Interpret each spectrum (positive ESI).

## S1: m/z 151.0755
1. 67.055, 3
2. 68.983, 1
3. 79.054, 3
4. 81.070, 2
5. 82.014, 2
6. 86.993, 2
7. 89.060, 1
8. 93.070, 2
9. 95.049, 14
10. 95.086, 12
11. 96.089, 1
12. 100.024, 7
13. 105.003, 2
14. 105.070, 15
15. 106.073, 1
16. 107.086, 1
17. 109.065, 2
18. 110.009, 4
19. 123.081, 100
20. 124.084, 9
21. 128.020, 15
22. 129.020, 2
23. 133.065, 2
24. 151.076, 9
Assigned ions: 123.081 C8H11O+, 105.070 C8H9+. The ion is C9H11O2+. RT = 138 s

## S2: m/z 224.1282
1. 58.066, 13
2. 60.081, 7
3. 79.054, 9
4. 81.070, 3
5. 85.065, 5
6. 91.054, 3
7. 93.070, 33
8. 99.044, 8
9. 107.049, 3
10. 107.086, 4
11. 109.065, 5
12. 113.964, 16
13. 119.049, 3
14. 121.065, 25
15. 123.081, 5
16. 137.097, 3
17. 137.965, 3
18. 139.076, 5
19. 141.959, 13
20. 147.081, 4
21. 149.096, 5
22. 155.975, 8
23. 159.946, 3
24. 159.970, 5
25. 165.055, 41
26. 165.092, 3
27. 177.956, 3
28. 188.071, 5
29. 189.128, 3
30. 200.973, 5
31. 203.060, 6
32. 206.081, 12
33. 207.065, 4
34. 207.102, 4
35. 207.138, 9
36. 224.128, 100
Peaks explained: 165.055 C9H9O3+, 121.065 C8H9O+, 93.070 C7H9+, 58.066 C3H8N+. The ion is C12H18NO3+. RT = 129 s

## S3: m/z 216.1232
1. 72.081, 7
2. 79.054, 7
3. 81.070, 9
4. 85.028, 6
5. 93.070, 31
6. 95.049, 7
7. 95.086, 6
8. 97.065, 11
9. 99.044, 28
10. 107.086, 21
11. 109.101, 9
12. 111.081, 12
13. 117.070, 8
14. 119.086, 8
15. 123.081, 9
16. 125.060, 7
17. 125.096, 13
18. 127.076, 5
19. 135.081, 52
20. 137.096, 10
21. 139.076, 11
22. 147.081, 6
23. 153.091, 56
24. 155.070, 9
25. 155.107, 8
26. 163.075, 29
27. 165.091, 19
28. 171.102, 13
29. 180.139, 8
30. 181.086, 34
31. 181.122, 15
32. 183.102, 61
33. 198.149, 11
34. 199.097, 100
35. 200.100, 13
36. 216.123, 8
The ion is C10H18NO4+. RT = 130 s

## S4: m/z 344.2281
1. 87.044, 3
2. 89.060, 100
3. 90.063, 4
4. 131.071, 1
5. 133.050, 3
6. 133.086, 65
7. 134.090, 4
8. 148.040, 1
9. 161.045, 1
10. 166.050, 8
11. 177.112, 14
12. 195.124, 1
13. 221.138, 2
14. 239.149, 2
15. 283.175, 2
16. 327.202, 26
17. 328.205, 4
Fragments: 327.202 C14H31O8+, 177.112 C8H17O4+, 133.086 C6H13O3+, 89.060 C4H9O2+. Best structure, with high confidence: heptaethylene glycol, OCCOCCOCCOCCOCCOCCOCCO (C14H30O8, [M+NH4]+). Class: Organooxygen compounds. RT = 136 s.
Chance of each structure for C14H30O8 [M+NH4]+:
heptaethylene glycol, OCCOCCOCCOCCOCCOCCOCCO 96%
none of these 4%

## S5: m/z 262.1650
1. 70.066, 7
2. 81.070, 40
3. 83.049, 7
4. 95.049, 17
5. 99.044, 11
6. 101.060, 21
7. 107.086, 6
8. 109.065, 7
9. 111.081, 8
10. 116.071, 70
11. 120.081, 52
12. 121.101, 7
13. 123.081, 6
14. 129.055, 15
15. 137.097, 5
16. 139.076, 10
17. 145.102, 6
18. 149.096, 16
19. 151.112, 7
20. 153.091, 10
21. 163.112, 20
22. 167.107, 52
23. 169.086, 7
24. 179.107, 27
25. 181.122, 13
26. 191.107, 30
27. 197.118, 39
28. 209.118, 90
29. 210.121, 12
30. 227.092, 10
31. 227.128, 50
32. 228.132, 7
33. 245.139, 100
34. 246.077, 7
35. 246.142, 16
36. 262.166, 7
Peaks explained: 245.139 C12H21O5+, 227.128 C12H19O4+, 209.118 C12H17O3+, 167.107 C10H15O2+. The ion is C12H24NO5+. RT = 134 s

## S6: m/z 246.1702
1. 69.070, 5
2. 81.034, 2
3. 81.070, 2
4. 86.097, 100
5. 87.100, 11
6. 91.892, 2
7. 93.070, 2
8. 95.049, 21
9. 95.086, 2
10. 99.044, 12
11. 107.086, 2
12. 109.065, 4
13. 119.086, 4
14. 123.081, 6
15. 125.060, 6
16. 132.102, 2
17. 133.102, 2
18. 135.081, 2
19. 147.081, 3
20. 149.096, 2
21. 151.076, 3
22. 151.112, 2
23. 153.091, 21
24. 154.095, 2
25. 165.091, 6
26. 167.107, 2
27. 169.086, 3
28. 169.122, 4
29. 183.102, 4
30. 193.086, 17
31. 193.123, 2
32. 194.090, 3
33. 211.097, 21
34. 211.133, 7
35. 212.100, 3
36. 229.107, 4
The ion is C12H24NO4+. RT = 131 s

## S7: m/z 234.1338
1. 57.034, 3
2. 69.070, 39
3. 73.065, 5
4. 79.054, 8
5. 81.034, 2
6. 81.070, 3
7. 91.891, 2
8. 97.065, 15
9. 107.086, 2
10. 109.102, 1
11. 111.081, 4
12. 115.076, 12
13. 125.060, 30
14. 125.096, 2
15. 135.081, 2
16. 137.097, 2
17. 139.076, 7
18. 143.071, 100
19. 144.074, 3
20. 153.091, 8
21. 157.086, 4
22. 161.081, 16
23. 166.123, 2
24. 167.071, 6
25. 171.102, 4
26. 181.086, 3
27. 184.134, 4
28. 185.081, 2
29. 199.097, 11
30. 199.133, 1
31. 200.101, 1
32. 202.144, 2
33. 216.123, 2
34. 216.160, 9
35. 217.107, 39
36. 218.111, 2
C10H20NO5+; most likely C10H16O5 as [M+NH4]+. No structure assigned. RT = 132 s.
Chance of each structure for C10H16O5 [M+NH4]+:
COC(=O)CC(=O)CCCCCC(=O)O (in silico) 10%
none of these 90%

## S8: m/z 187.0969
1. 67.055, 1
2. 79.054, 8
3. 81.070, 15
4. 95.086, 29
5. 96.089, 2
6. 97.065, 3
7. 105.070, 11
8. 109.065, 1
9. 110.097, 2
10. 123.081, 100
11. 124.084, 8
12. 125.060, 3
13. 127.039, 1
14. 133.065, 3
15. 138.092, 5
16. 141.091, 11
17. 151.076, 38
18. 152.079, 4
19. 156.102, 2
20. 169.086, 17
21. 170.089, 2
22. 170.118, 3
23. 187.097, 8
C9H15O4+; most likely C9H14O4 as [M+H]+. No structure assigned. RT = 137 s

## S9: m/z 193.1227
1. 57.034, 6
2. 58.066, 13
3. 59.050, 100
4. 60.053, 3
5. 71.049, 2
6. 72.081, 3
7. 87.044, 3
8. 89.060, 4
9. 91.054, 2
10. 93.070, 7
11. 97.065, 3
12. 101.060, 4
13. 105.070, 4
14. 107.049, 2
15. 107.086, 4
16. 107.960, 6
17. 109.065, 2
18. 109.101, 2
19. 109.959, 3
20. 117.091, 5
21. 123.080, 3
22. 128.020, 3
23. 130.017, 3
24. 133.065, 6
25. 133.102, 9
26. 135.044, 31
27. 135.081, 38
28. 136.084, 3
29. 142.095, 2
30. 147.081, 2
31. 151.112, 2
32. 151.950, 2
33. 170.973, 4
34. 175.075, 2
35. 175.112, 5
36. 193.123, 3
The ion is C12H17O2+. RT = 136 s

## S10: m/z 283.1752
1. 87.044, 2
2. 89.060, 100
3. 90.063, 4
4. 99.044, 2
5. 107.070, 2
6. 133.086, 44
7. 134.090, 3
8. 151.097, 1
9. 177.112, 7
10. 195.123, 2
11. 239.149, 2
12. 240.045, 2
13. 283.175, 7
[M+H]+ of Hexaethylene glycol (C12H26O7); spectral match. OCCOCCOCCOCCOCCOCCO A positional isomer or stereoisomer could give the same spectrum. Belongs to Organic oxygen compounds / Organooxygen compounds. RT = 118 s

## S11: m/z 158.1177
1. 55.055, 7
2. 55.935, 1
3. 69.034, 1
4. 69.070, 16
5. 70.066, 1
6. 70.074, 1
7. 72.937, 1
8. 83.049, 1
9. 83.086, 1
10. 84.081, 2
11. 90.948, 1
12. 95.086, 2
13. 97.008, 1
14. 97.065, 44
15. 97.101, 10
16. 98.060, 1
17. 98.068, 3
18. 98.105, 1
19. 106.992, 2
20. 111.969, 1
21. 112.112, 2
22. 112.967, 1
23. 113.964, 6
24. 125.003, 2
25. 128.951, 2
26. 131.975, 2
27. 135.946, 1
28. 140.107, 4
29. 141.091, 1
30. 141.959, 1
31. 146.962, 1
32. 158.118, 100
The ion is C8H16NO2+. RT = 131 s

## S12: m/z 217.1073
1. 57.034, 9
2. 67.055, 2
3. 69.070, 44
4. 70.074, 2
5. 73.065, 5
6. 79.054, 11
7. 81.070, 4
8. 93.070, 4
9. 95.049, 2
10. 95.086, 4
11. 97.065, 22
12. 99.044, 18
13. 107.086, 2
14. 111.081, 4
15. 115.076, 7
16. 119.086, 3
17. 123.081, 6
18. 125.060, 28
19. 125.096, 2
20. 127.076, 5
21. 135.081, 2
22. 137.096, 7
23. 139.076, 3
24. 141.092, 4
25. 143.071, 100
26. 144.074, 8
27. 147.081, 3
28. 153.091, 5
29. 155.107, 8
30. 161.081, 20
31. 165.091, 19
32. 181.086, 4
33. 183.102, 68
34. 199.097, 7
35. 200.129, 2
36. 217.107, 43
Main product ions: 143.071 C7H11O3+, 125.060 C7H9O2+, 97.065 C6H9O+, 69.070 C5H9+. The ion is C10H17O5+. RT = 132 s

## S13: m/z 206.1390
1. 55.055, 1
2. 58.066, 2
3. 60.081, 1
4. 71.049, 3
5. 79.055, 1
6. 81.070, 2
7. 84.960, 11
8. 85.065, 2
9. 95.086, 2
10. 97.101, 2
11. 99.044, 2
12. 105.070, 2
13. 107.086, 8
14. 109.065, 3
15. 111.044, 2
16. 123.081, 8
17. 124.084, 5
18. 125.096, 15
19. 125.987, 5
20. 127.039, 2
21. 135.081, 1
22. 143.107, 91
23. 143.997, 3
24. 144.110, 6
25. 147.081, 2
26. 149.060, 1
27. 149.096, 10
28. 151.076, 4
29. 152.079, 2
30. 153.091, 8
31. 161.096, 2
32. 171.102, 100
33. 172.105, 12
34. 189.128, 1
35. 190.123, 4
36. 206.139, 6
C9H20NO4+; most likely C9H16O4 as [M+NH4]+. No structure assigned. RT = 136 s

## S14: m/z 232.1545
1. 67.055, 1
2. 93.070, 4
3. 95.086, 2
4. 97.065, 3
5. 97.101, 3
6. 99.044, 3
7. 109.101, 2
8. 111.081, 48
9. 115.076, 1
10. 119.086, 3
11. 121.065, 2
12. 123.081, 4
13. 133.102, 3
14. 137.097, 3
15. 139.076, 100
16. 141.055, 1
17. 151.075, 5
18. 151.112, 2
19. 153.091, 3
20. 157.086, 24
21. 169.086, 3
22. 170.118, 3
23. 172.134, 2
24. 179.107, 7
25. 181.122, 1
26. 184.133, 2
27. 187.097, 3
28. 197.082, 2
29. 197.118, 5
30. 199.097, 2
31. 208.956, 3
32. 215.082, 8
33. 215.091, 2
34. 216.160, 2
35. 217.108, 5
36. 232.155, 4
C11H22NO4+; most likely C11H18O4 as [M+NH4]+. No structure assigned. RT = 137 s

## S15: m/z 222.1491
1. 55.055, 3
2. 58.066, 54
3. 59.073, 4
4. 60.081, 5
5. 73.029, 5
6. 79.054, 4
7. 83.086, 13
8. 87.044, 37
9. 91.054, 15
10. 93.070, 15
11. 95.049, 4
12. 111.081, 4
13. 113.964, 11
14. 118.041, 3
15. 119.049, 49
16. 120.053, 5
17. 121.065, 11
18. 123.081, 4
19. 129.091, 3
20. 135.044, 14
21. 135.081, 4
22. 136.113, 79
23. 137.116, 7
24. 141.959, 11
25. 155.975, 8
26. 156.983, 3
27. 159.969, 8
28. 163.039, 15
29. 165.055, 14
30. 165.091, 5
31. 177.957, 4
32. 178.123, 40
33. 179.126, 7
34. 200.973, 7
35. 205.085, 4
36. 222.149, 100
Fragment formulas: 136.113 C9H14N+, 119.049 C8H7O+, 58.066 C3H8N+. The ion is C13H20NO2+. RT = 132 s

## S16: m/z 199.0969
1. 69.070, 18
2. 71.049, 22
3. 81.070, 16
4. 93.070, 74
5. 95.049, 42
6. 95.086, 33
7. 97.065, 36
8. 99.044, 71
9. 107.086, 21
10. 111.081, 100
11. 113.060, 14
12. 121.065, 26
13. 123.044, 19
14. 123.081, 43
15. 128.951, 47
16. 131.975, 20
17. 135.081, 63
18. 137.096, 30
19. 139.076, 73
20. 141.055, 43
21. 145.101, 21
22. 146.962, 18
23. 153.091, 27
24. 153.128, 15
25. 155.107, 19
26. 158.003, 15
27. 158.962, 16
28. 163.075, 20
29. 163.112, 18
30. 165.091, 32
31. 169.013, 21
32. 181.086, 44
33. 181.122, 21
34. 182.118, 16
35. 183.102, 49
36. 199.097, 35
Assigned ions: 139.076 C8H11O2+, 111.081 C7H11O+, 99.044 C5H7O2+, 93.070 C7H9+. The ion is C10H15O4+. RT = 127 s

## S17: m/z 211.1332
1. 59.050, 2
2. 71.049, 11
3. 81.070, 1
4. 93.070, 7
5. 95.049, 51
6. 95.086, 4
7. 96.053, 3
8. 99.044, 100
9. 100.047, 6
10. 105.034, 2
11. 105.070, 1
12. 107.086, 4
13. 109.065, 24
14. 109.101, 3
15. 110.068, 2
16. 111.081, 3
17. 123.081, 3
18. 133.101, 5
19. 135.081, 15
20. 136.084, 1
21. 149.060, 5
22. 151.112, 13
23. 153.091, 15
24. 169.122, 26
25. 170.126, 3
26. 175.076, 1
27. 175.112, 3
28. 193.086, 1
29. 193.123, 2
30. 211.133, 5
The ion is C12H19O3+. RT = 128 s

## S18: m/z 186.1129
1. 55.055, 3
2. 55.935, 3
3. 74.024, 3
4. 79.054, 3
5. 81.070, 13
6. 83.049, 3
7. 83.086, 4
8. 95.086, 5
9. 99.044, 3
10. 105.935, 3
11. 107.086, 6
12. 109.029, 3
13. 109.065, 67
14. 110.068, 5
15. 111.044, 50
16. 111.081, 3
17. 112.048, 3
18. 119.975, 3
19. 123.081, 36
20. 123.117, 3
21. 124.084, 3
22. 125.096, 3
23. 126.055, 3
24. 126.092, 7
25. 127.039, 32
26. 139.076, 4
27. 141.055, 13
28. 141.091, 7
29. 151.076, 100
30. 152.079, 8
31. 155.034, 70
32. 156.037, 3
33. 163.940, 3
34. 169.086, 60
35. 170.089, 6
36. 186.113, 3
The ion is C9H16NO3+. RT = 117 s

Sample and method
Organism or sample type: Homo sapiens
Mass spectrometer: Q Exactive
Study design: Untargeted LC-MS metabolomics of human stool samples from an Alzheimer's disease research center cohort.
This injection: material: stool
Title: U19 Stanford ADRC Samples
Keywords: metabolomics, stool samples
MassIVE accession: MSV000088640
